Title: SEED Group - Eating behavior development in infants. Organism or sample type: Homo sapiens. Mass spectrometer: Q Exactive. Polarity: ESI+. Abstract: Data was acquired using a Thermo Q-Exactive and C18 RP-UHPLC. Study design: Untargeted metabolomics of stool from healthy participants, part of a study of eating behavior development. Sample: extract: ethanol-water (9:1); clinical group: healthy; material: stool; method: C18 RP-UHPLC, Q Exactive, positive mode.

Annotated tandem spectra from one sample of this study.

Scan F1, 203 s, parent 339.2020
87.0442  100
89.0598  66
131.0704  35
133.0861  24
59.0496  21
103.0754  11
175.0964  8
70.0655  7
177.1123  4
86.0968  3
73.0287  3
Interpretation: Likely formula C15H30O8 ([M+H]+, ion C15H31O8+).
Structure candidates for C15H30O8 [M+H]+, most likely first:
COCCOCCOCCOCCOCCOCCC(=O)OC 32%
something else 68%
Peak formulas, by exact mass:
59.0496 = C3H7O+
87.0442 = C4H7O2+
89.0598 = C4H9O2+
103.0754 = C5H11O2+
131.0704 = C6H11O3+
175.0964 = C8H15O4+ (loss of C7H16O4)
177.1123 = C8H17O4+ (loss of C7H14O4)

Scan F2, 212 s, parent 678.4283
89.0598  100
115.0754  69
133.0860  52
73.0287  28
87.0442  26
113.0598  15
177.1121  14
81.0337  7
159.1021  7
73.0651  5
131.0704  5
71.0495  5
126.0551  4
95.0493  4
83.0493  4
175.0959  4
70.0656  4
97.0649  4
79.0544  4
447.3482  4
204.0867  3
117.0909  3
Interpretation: Likely formula C30H60O15 ([M+NH4]+, ion C30H64NO15+).
Structure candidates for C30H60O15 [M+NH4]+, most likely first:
CCCC(=O)OCCOCCOCCOCCOCCOCCOCCOCCOCCOCCOCCOCCOCCO (in silico) 14%
C=COCCOCCOCCOCCOCCOCCOCCOCCOCCOCCOCCOCCOCCOCCO 11%
CC(C)C(=O)OCCOCCOCCOCCOCCOCCOCCOCCOCCOCCOCCOCCOCCO (in silico) 4%
something else 71%
Peak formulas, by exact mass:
71.0495 = C4H7O+
73.0287 = C3H5O2+
73.0651 = C4H9O+
81.0337 = C5H5O+
87.0442 = C4H7O2+
89.0598 = C4H9O2+
95.0493 = C6H7O+
113.0598 = C6H9O2+
115.0754 = C6H11O2+
131.0704 = C6H11O3+
159.1021 = C8H15O3+
177.1121 = C8H17O4+

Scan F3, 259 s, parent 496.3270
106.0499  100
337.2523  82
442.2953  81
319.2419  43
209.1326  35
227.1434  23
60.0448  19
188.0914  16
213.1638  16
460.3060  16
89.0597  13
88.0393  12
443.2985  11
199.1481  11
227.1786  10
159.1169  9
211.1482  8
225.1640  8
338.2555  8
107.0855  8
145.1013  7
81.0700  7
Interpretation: Putatively Ser-CA (C27H45NO7, [M+H]+): CC(CCC(=O)NC(CO)C(=O)O)C1CCC2C3C(O)CC4CC(O)CCC4(C)C3CC(O)C12C.
Peak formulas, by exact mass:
81.0700 = C6H9+
88.0393 = C3H6NO2+
106.0499 = C3H8NO3+
107.0855 = C8H11+
145.1013 = C11H13+
159.1169 = C12H15+
188.0914 = C8H14NO4+ from *C(C)CCC(=O)NC(CO)C(=O)O
199.1481 = C15H19+
209.1326 = C16H17+
211.1482 = C16H19+
213.1638 = C16H21+
225.1640 = C17H21+
227.1434 = C16H19O+
227.1786 = C17H23+
319.2419 = C24H31+ (loss of C3H15NO7)
337.2523 = C24H33O+ (loss of C3H13NO6)
442.2953 = C27H40NO4+ (loss of 3 H2O)
460.3060 = C27H42NO5+ (loss of 2 H2O)

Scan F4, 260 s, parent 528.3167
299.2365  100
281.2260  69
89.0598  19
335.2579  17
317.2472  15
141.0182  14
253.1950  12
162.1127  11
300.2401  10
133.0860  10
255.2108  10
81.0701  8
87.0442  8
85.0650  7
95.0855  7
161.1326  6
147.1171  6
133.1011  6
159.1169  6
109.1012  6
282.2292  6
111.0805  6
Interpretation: Likely formula C27H42O9 ([M+NH4]+, ion C27H46NO9+).
Peak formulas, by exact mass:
81.0701 = C6H9+
85.0650 = C5H9O+
87.0442 = C4H7O2+
89.0598 = C4H9O2+
95.0855 = C7H11+
109.1012 = C8H13+
111.0805 = C7H11O+
141.0182 = C6H5O4+
147.1171 = C11H15+
159.1169 = C12H15+
161.1326 = C12H17+
162.1127 = C7H16NO3+
253.1950 = C19H25+
255.2108 = C19H27+
281.2260 = C21H29+
299.2365 = C21H31O+
317.2472 = C21H33O2+
335.2579 = C21H35O3+ (loss of C6H11NO6)

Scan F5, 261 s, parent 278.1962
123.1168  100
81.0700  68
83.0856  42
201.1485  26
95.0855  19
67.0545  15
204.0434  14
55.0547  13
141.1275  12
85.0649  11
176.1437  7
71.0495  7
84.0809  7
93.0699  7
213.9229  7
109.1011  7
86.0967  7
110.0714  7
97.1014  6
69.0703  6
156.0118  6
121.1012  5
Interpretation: Likely formula C13H24O5 ([M+NH4]+, ion C13H28NO5+).
Peak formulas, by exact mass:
55.0547 = C4H7+
67.0545 = C5H7+
69.0703 = C5H9+
71.0495 = C4H7O+
81.0700 = C6H9+ (loss of C7H19NO5)
83.0856 = C6H11+ (loss of C7H17NO5)
85.0649 = C5H9O+ (loss of C8H19NO4)
93.0699 = C7H9+ (loss of C6H19NO5)
95.0855 = C7H11+ (loss of C6H17NO5)
97.1014 = C7H13+ (loss of C6H15NO5)
109.1011 = C8H13+ (loss of C5H15NO5)
121.1012 = C9H13+ (loss of C4H15NO5)
123.1168 = C9H15+ (loss of C4H13NO5)
141.1275 = C9H17O+ (loss of C4H11NO4)
176.1437 = C12H18N+ (loss of CH10O5)
201.1485 = C11H21O3+ (loss of C2H7NO2)

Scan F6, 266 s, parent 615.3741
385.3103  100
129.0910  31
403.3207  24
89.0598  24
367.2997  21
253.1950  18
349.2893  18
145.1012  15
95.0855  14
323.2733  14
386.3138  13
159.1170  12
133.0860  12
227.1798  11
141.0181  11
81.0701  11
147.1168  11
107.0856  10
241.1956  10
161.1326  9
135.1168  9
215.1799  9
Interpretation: Likely formula C32H54O11 ([M+H]+, ion C32H55O11+).
Peak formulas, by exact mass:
81.0701 = C6H9+
89.0598 = C4H9O2+
95.0855 = C7H11+
107.0856 = C8H11+
129.0910 = C7H13O2+
135.1168 = C10H15+
141.0181 = C6H5O4+
145.1012 = C11H13+
147.1168 = C11H15+
159.1170 = C12H15+
161.1326 = C12H17+
215.1799 = C16H23+
227.1798 = C17H23+
241.1956 = C18H25+
253.1950 = C19H25+
323.2733 = C24H35+
385.3103 = C26H41O2+
403.3207 = C26H43O3+

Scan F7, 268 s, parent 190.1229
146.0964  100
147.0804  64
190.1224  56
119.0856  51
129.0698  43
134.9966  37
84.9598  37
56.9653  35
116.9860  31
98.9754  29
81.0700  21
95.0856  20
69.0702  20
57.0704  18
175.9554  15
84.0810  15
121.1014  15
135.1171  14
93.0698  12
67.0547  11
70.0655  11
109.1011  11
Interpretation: Ion formula C12H16NO+; adduct and structure open.
Peak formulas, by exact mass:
57.0704 = C4H9+ (loss of C8H7NO)
67.0547 = C5H7+ (loss of C7H9NO)
69.0702 = C5H9+ (loss of C7H7NO)
70.0655 = C4H8N+ (loss of C8H8O)
81.0700 = C6H9+ (loss of C6H7NO)
84.0810 = C5H10N+ (loss of C7H6O)
93.0698 = C7H9+ (loss of C5H7NO)
95.0856 = C7H11+ (loss of C5H5NO)
109.1011 = C8H13+ (loss of C4H3NO)
119.0856 = C9H11+ (loss of C3H5NO)
121.1014 = C9H13+ (loss of C3H3NO)
129.0698 = C10H9+ (loss of C2H7NO)
135.1171 = C10H15+ (loss of C2HNO)
146.0964 = C10H12N+ (loss of C2H4O)
147.0804 = C10H11O+ (loss of C2H5N)
190.1224 = C12H16NO+ (precursor)

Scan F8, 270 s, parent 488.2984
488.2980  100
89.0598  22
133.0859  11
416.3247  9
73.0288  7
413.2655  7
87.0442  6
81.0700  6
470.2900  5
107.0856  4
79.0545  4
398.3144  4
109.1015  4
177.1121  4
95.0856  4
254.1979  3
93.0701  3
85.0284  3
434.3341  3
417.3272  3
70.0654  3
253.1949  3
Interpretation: Likely formula C26H43NO6 ([M+Na]+, ion C26H43NNaO6+).
Peak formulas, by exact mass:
70.0654 = C4H8N+
73.0288 = C3H5O2+
79.0545 = C6H7+
81.0700 = C6H9+
85.0284 = C4H5O2+
87.0442 = C4H7O2+
93.0701 = C7H9+
95.0856 = C7H11+
107.0856 = C8H11+
109.1015 = C8H13+
253.1949 = C19H25+
398.3144 = C25H43NaO2+•
413.2655 = C24H38NaO4+ (loss of C2H5NO2)
488.2980 = C26H43NNaO6+ (precursor)

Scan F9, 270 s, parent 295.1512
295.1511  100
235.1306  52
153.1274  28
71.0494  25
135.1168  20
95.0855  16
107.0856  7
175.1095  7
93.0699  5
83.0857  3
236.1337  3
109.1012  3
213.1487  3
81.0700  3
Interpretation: Ion formula C14H24NaO5+; adduct and structure open. This ion alone may not settle the call.
Peak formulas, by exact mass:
71.0494 = C4H7O+
81.0700 = C6H9+
83.0857 = C6H11+
93.0699 = C7H9+
95.0855 = C7H11+
107.0856 = C8H11+ (loss of C6H13NaO5)
109.1012 = C8H13+ (loss of C6H11NaO5)
135.1168 = C10H15+ (loss of C4H9NaO5)
153.1274 = C10H17O+ (loss of C4H7NaO4)
175.1095 = C10H16NaO+ (loss of C4H8O4)
213.1487 = C12H21O3+ (loss of C2H3NaO2)
235.1306 = C12H20NaO3+ (loss of C2H4O2)
295.1511 = C14H24NaO5+ (precursor)

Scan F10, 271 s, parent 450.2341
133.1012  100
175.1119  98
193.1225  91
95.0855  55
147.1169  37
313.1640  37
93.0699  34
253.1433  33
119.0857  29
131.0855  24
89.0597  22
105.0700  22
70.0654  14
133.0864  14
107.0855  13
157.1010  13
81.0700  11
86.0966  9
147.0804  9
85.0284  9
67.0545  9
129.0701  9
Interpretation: Likely formula C20H32O10 ([M+NH4]+, ion C20H36NO10+).
Peak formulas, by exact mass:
67.0545 = C5H7+
81.0700 = C6H9+
85.0284 = C4H5O2+
89.0597 = C4H9O2+
93.0699 = C7H9+
95.0855 = C7H11+
105.0700 = C8H9+
107.0855 = C8H11+
119.0857 = C9H11+
129.0701 = C10H9+
131.0855 = C10H11+
147.0804 = C10H11O+
147.1169 = C11H15+
157.1010 = C12H13+
175.1119 = C12H15O+
193.1225 = C12H17O2+
253.1433 = C14H21O4+ (loss of C6H15NO6)
313.1640 = C16H25O6+ (loss of C4H11NO4)

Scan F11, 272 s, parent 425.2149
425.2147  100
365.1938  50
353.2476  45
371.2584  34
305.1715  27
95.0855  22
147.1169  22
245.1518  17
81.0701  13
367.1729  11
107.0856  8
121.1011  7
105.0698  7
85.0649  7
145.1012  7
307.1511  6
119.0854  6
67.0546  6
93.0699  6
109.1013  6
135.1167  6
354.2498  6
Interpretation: Likely formula C20H34O8 ([M+Na]+, ion C20H34NaO8+).
Peak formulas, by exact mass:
67.0546 = C5H7+
81.0701 = C6H9+
85.0649 = C5H9O+
93.0699 = C7H9+
95.0855 = C7H11+
105.0698 = C8H9+
107.0856 = C8H11+
109.1013 = C8H13+
119.0854 = C9H11+
121.1011 = C9H13+
135.1167 = C10H15+
145.1012 = C11H13+
147.1169 = C11H15+
245.1518 = C14H22NaO2+ (loss of C6H12O6)
305.1715 = C16H26NaO4+ (loss of C4H8O4)
307.1511 = C15H24NaO5+ (loss of C5H10O3)
365.1938 = C18H30NaO6+ (loss of C2H4O2)
367.1729 = C17H28NaO7+ (loss of C3H6O)
425.2147 = C20H34NaO8+ (precursor)

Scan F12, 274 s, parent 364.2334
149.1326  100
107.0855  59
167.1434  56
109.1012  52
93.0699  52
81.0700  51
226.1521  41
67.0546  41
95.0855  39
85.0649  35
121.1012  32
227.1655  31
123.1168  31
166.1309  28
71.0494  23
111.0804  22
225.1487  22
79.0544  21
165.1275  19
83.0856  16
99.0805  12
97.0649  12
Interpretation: Likely formula C17H30O7 ([M+NH4]+, ion C17H34NO7+).
Peak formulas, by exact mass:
67.0546 = C5H7+
71.0494 = C4H7O+
79.0544 = C6H7+
81.0700 = C6H9+
83.0856 = C6H11+
85.0649 = C5H9O+
93.0699 = C7H9+
95.0855 = C7H11+
97.0649 = C6H9O+
99.0805 = C6H11O+
107.0855 = C8H11+
109.1012 = C8H13+
111.0804 = C7H11O+
121.1012 = C9H13+
123.1168 = C9H15+
149.1326 = C11H17+
165.1275 = C11H17O+ (loss of C6H17NO6)
167.1434 = C11H19O+ (loss of C6H15NO6)
